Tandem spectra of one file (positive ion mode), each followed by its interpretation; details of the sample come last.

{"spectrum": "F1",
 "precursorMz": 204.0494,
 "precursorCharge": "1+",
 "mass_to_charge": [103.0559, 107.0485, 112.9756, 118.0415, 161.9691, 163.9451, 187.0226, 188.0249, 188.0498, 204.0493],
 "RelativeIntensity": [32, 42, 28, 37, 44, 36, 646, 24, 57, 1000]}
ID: Composition C8H11FNO2S+; not identified further. Likely class: Benzene and substituted derivatives. Confidence 0.98. Retention 1.9 min.
Peak assignments: 103.0559 C5H8FO+ loss of C3H3NOS; 107.0485 C7H7O+ loss of CH4FNOS; 187.0226 C8H8FO2S+ loss of NH3; 204.0493 C8H11FNO2S+ precursor

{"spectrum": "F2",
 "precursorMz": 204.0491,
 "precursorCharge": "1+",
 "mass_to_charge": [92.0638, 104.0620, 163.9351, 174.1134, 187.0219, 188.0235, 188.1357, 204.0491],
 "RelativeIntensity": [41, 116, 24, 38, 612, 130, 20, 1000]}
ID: Composition C8H11FNO2S+; not identified further. Likely class: Benzene and substituted derivatives. Confidence 0.96. Retention 1.9 min.
Peak assignments: 104.0620 C8H8+•; 187.0219 C8H8FO2S+ loss of NH3; 204.0491 C8H11FNO2S+ precursor

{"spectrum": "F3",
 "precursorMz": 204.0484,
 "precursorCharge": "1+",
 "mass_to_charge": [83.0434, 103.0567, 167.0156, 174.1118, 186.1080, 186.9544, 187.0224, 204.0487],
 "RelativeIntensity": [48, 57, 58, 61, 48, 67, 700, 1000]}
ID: Composition C8H11FNO2S+; not identified further. Likely class: Benzene and substituted derivatives. Confidence 0.95. Retention 2.1 min.
Peak assignments: 103.0567 C5H11S+ loss of C3FNO2; 187.0224 C8H8FO2S+ loss of NH3; 204.0487 C8H11FNO2S+ precursor

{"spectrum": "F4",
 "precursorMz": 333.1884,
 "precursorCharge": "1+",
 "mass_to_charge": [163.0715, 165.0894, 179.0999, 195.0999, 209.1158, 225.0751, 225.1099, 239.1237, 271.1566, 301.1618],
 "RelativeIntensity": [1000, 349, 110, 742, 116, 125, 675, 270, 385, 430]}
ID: Likely formula C12H24N6O5 ([M+H]+, ion C12H25N6O5+). Confidence 0.93. Retention 3.0 min.
Chance of each structure for C12H24N6O5 [M+H]+: COCN(COC)c1nc(NCO)nc(N(COC)COC)n1 (47%); COCNc1nc(N(CO)COC)nc(N(COC)COC)n1 (30%); not listed (23%)
Peak assignments: 195.0999 C9H13N3O2+•; 209.1158 C10H15N3O2+•; 225.0751 C9H11N3O4+•; 225.1099 C10H15N3O3+•; 239.1237 C9H15N6O2+ loss of C3H10O3; 301.1618 C11H21N6O4+ loss of CH4O

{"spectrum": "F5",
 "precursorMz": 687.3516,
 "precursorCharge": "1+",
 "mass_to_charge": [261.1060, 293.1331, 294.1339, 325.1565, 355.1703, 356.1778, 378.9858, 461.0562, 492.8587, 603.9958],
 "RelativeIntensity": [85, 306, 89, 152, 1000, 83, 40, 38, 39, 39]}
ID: Likely formula C12H24N6O5 ([2M+Na]+, ion C24H48N12NaO10+). This ion alone may not settle the call. Confidence 0.91. Retention 3.0 min.

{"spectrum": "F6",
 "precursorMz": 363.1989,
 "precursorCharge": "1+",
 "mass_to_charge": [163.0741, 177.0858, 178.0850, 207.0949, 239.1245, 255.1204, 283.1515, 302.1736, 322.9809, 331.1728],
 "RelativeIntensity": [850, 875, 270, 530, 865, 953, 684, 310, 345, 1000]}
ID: Likely formula C13H26N6O6 ([M+H]+, ion C13H27N6O6+). Likely class: Organonitrogen compounds. Confidence 0.91. Retention 3.1 min.
Chance of each structure for C13H26N6O6 [M+H]+: COCN(CO)c1nc(N(CO)COC)nc(N(COC)COC)n1 (46%); COCN(COC)c1nc(N(CO)CO)nc(N(COC)COC)n1 (8%); COCN(CO)c1nc(N(COC)COC)nc(N(CO)C(C)O)n1 (4%); not listed (42%)
Peak assignments: 239.1245 C8H19N2O6+ loss of C5H8N4; 255.1204 C11H17N3O4+•; 283.1515 C11H19N6O3+ loss of C2H8O3; 331.1728 C12H23N6O5+ loss of CH4O

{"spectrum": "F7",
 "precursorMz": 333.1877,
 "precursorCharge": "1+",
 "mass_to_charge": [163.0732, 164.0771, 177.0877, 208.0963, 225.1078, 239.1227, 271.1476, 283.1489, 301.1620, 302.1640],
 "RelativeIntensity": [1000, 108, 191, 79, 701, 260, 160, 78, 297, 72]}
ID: Likely formula C12H24N6O5 ([M+H]+, ion C12H25N6O5+). Confidence 0.91. Retention 3.2 min.
Chance of each structure for C12H24N6O5 [M+H]+: COCN(COC)c1nc(NCO)nc(N(COC)COC)n1 (47%); COCNc1nc(N(CO)COC)nc(N(COC)COC)n1 (30%); not listed (23%)
Peak assignments: 163.0732 C6H7N6+ loss of C6H18O5; 301.1620 C11H21N6O4+ loss of CH4O

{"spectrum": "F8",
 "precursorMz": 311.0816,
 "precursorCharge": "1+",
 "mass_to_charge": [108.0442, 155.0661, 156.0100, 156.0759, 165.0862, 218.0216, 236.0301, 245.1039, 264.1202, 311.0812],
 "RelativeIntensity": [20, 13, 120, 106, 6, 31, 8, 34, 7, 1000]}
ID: [M+H]+, C12H14N4O4S, COc1cc(NS(=O)(=O)c2ccc(N)cc2)nc(OC)n1, Sulfadimethoxine [level 2]. (Benzene and substituted derivatives). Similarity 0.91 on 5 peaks. Retention 3.3 min.
Peak assignments: 108.0442 C6H6NO+; 156.0100 C4H4N4OS+•; 156.0759 C6H10N3O2+ loss of C6H5NO2S; 218.0216 C6H8N3O4S+ loss of C6H7N; 245.1039 C12H13N4O2+ loss of H2O2S; 311.0812 C12H15N4O4S+ precursor

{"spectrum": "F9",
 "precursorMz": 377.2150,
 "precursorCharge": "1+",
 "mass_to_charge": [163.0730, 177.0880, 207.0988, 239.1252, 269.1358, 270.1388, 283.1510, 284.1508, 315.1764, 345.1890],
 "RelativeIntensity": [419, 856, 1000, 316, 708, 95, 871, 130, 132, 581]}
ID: Level 3: C14H28N6O6 | [M+H]+ | COCN(COC)c1nc(N(CO)COC)nc(N(COC)COC)n1 or isomer. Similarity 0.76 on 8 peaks. Retention 3.4 min.
Peak assignments: 163.0730 C6H7N6+; 239.1252 C8H19N2O6+ loss of C6H10N4; 269.1358 C12H19N3O4+•; 283.1510 C11H19N6O3+ loss of C3H10O3

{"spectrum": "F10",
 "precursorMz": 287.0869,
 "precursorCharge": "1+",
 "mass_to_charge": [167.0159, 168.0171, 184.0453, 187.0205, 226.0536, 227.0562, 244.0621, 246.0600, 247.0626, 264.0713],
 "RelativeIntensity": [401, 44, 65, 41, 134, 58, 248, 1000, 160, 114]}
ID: Composition C12H16FN2O3S+; not identified further. This ion alone may not settle the call. Confidence 0.93. Retention 3.6 min.
Peak assignments: 167.0159 C8H7O2S+ loss of C4H9FN2O; 187.0205 C11H7OS+ loss of CH9FN2O2; 226.0536 C10H12NO3S+ loss of C2H4FN; 246.0600 C10H13FNO3S+ loss of C2H3N

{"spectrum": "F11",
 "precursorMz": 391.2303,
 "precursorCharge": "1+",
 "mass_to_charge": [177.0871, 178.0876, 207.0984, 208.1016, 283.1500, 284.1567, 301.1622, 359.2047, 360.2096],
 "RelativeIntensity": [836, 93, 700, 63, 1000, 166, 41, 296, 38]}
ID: [M+H]+, C15H30N6O6, COCN(COC)c1nc(N(COC)COC)nc(N(COC)COC)n1, Hexa(methoxymethyl)melamine [level 2]. (Organic nitrogen compounds > Organonitrogen compounds). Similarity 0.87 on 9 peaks. Retention 3.9 min.
Peak assignments: 284.1567 C8H22N5O6+ loss of C7H9N; 301.1622 C11H21N6O4+ loss of C4H10O2; 359.2047 C14H27N6O5+ loss of CH4O

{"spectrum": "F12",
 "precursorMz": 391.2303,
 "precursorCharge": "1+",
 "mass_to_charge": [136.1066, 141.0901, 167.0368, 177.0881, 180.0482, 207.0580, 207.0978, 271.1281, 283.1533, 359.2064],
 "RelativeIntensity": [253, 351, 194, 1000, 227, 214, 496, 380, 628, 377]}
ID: Best structure, with high confidence: Hexa(methoxymethyl)melamine, COCN(COC)c1nc(N(COC)COC)nc(N(COC)COC)n1 (C15H30N6O6, [M+H]+). Likely class: Organonitrogen compounds. Confidence 0.96. Retention 4.1 min.
Chance of each structure for C15H30N6O6 [M+H]+: Hexa(methoxymethyl)melamine, COCN(COC)c1nc(N(COC)COC)nc(N(COC)COC)n1 (96%); not listed (4%)
Peak assignments: 141.0901 C8H13O2+; 271.1281 C12H19N2O5+ loss of C3H12N4O; 283.1533 C13H21N3O4+•

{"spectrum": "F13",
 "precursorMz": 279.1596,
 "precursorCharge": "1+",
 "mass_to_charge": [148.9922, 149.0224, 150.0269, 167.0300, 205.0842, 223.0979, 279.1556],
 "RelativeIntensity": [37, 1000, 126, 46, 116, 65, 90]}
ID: Likely formula C16H22O4 ([M+H]+, ion C16H23O4+). Likely class: Benzene and substituted derivatives. Confidence 1.00. Retention 6.1 min.
Chance of each structure for C16H22O4 [M+H]+: Dibutyl phthalate, CCCCOC(=O)c1ccccc1C(=O)OCCCC (12%); not listed (88%)
Peak assignments: 149.0224 C8H5O3+ loss of C8H18O; 223.0979 C12H15O4+ loss of C4H8; 279.1556 C16H23O4+ precursor

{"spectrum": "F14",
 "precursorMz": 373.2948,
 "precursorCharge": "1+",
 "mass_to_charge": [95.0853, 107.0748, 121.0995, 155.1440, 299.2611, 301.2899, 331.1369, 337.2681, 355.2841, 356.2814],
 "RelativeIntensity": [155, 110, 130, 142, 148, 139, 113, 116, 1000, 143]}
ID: Composition C21H41O5+; not identified further. Confidence 0.95. Retention 6.3 min.
Peak assignments: 95.0853 C7H11+; 155.1440 C10H19O+; 355.2841 C21H39O4+ loss of H2O

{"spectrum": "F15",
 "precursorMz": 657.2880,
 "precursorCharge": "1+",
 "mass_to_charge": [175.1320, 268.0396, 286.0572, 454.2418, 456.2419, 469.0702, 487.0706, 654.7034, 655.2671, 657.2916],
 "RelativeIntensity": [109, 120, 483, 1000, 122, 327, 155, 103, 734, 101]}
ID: Ion C34H39FN8O3P+; neutral C34H38FN8O3P, RDBE 20; structure open. Retention 6.6 min.
Peak assignments: 469.0702 C24H13FN5O3P+•; 657.2916 C34H39FN8O3P+ precursor

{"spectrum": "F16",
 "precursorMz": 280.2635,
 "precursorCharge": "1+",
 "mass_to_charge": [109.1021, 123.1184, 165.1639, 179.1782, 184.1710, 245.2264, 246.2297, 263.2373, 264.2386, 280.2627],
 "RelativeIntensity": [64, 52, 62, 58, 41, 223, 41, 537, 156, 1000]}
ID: Composition C18H34NO+; not identified further. Confidence 1.00. Retention 6.7 min.
Peak assignments: 109.1021 C8H13+ loss of C10H21NO; 165.1639 C12H21+ loss of C6H13NO; 179.1782 C13H23+ loss of C5H11NO; 245.2264 C18H29+ loss of H2O + NH3; 263.2373 C18H31O+ loss of NH3; 280.2627 C18H34NO+ precursor

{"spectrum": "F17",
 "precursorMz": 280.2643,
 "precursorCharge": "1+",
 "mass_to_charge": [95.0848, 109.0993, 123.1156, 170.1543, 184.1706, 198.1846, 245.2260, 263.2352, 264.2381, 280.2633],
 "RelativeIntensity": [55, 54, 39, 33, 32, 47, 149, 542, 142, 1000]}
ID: Composition C18H34NO+; not identified further. Confidence 1.00. Retention 6.8 min.
Peak assignments: 95.0848 C7H11+ loss of C11H23NO; 123.1156 C9H15+ loss of C9H19NO; 170.1543 C10H20NO+ loss of C8H14; 184.1706 C11H22NO+ loss of C7H12; 198.1846 C12H24NO+ loss of C6H10; 245.2260 C18H29+ loss of H2O + NH3; 263.2352 C18H31O+ loss of NH3; 280.2633 C18H34NO+ precursor

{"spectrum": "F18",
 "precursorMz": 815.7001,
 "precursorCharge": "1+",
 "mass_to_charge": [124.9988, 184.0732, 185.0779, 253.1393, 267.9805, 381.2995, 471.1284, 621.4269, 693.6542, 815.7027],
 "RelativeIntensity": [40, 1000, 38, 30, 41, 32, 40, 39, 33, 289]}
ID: [M+H]+ of SM 42:1;O2, C47H95N2O6P (rule-based lipid annotation). Only the total of carbons and double bonds is known. Retention 7.0 min.
Peak assignments: 184.0732 C5H15NO4P+; 815.7027 C47H96N2O6P+ precursor

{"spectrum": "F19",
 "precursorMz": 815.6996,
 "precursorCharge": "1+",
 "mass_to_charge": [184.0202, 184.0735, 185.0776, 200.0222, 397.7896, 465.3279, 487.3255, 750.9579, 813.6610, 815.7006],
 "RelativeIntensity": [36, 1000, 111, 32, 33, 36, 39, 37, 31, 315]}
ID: SM 42:1;O2, C47H95N2O6P, [M+H]+; sphingomyelin by its class-specific fragments. Retention 7.0 min.
Peak assignments: 184.0735 C5H15NO4P+; 815.7006 C47H96N2O6P+ precursor

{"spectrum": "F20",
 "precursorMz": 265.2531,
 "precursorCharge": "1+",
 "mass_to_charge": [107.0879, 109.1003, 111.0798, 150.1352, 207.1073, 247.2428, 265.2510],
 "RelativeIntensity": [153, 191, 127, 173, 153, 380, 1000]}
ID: Composition C18H33O+; not identified further. May be an in-source fragment. Confidence 0.96. Retention 7.3 min.
Peak assignments: 109.1003 C8H13+ loss of C10H20O; 111.0798 C7H11O+ loss of C11H22; 247.2428 C18H31+ loss of H2O; 265.2510 C18H33O+ precursor

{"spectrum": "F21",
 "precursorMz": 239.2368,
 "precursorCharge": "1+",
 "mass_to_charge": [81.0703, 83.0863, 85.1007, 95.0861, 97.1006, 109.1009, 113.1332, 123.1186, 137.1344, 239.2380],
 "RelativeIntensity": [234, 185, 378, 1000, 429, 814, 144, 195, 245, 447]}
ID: Composition C16H31O+; not identified further. Likely class: Fatty Acyls. May be an in-source fragment. Confidence 1.00. Retention 7.5 min.
Peak assignments: 81.0703 C6H9+ loss of C10H22O; 83.0863 C6H11+ loss of C10H20O; 85.1007 C6H13+ loss of C10H18O; 95.0861 C7H11+ loss of C9H20O; 97.1006 C7H13+ loss of C9H18O; 109.1009 C8H13+ loss of C8H18O; 113.1332 C8H17+ loss of C8H14O; 239.2380 C16H31O+ precursor

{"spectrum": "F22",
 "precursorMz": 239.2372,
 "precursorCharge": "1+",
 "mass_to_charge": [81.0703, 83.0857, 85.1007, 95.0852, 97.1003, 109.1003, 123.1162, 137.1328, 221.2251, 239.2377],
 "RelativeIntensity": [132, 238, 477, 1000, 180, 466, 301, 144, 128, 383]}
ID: Composition C16H31O+; not identified further. Likely class: Fatty Acyls. May be an in-source fragment. Confidence 1.00. Retention 7.6 min.
Peak assignments: 81.0703 C6H9+ loss of C10H22O; 83.0857 C6H11+ loss of C10H20O; 85.1007 C6H13+ loss of C10H18O; 95.0852 C7H11+ loss of C9H20O; 97.1003 C7H13+ loss of C9H18O; 109.1003 C8H13+ loss of C8H18O; 123.1162 C9H15+ loss of C7H16O; 137.1328 C10H17+ loss of C6H14O; 221.2251 C16H29+ loss of H2O; 239.2377 C16H31O+ precursor

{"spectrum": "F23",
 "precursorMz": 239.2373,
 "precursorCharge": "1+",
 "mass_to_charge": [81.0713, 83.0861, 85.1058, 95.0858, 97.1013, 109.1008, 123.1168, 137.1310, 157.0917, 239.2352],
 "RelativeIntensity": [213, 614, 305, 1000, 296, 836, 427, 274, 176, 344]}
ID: Composition C16H31O+; not identified further. May be an in-source fragment. Confidence 0.99. Retention 7.6 min.
Peak assignments: 83.0861 C6H11+ loss of C10H20O; 95.0858 C7H11+ loss of C9H20O; 97.1013 C7H13+ loss of C9H18O; 109.1008 C8H13+ loss of C8H18O; 123.1168 C9H15+ loss of C7H16O; 239.2352 C16H31O+ precursor

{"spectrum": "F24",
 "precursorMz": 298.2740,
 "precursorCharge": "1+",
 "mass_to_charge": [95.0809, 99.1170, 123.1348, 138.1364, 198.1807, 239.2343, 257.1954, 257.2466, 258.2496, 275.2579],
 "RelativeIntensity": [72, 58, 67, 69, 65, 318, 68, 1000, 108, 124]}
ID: Composition C18H36NO2+; not identified further. Confidence 0.98. Retention 7.6 min.
Peak assignments: 99.1170 C7H15+ loss of C11H21NO2; 257.2466 C16H33O2+ loss of C2H3N

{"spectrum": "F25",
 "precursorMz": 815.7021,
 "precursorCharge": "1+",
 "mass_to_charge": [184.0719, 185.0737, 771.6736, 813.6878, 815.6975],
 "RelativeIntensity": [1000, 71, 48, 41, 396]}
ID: Fragments are those of a sphingomyelin. Mass fits SM 42:1;O2, C47H95N2O6P, as [M+H]+. Retention 7.7 min.
Peak assignments: 184.0719 C5H15NO4P+; 771.6736 C45H92N2O5P+ loss of C2H4O; 815.6975 C47H96N2O6P+ precursor

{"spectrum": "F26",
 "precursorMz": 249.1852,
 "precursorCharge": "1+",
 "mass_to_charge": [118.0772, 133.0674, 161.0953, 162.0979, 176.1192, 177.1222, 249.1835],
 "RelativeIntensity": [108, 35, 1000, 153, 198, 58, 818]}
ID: Composition C16H25O2+; not identified further. May be an in-source fragment. Confidence 0.98. Retention 7.8 min.
Peak assignments: 118.0772 C9H10+•; 161.0953 C11H13O+ loss of C5H12O; 176.1192 C12H16O+•; 249.1835 C16H25O2+ precursor

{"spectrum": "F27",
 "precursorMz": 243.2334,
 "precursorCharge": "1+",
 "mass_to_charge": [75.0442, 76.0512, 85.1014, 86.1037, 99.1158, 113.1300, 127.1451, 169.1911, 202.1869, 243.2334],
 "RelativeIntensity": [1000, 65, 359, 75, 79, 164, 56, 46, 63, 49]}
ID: Composition C15H31O2+; not identified further. Confidence 1.00. Retention 7.8 min.
Chance of each structure for C15H30O2 [M+H]+: Dodecyl propionate, CCCCCCCCCCCCOC(=O)CC (29%); not listed (71%)
Peak assignments: 75.0442 C3H7O2+ loss of C12H24; 85.1014 C6H13+ loss of C9H18O2; 99.1158 C7H15+ loss of C8H16O2; 243.2334 C15H31O2+ precursor

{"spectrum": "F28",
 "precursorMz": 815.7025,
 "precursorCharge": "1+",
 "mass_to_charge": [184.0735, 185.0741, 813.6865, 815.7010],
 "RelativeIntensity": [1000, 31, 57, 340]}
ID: Lipid: SM 42:1;O2 (C47H95N2O6P, [M+H]+). Retention 7.9 min.
Peak assignments: 184.0735 C5H15NO4P+; 815.7010 C47H96N2O6P+ precursor

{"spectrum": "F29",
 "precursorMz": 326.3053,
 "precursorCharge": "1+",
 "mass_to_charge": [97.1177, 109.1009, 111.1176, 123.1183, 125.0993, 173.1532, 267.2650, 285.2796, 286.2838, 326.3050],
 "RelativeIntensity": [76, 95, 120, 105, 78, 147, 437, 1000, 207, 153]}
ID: Composition C20H40NO2+; not identified further. Confidence 0.99. Retention 8.1 min.
Chance of each structure for C20H36O2 [M+NH4]+: Sclareol, C=CC(C)(O)CCC1C(C)(O)CCC2C(C)(C)CCCC21C (24%); not listed (76%)
Peak assignments: 109.1009 C8H13+; 111.1176 C8H15+; 173.1532 C10H21O2+ loss of C10H19N; 285.2796 C18H37O2+ loss of C2H3N; 326.3050 C20H40NO2+ precursor

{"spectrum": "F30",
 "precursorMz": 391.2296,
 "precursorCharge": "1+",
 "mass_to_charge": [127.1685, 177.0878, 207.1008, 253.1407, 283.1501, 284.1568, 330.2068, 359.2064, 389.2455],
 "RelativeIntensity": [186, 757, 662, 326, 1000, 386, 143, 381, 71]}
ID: [M+H]+ of C15H30N6O6. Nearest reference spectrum Hexa(methoxymethyl)melamine, COCN(COC)c1nc(N(COC)COC)nc(N(COC)COC)n1; the fit is partial, so an isomer is as likely. Compound class: Organic nitrogen compounds > Organonitrogen compounds. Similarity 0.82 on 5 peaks. Retention 9.6 min.
Peak assignments: 253.1407 C9H21N2O6+ loss of C6H10N4

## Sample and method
Sample origin: Homo sapiens
Mass spectrometer: maXis
Sample: clinical group: healthy, caries free; method: C18 reverse phase, ESI positive, maXis; extract: methanol-water (4:1); material: saliva; dentition stage: Primary
Dataset: Children Saliva
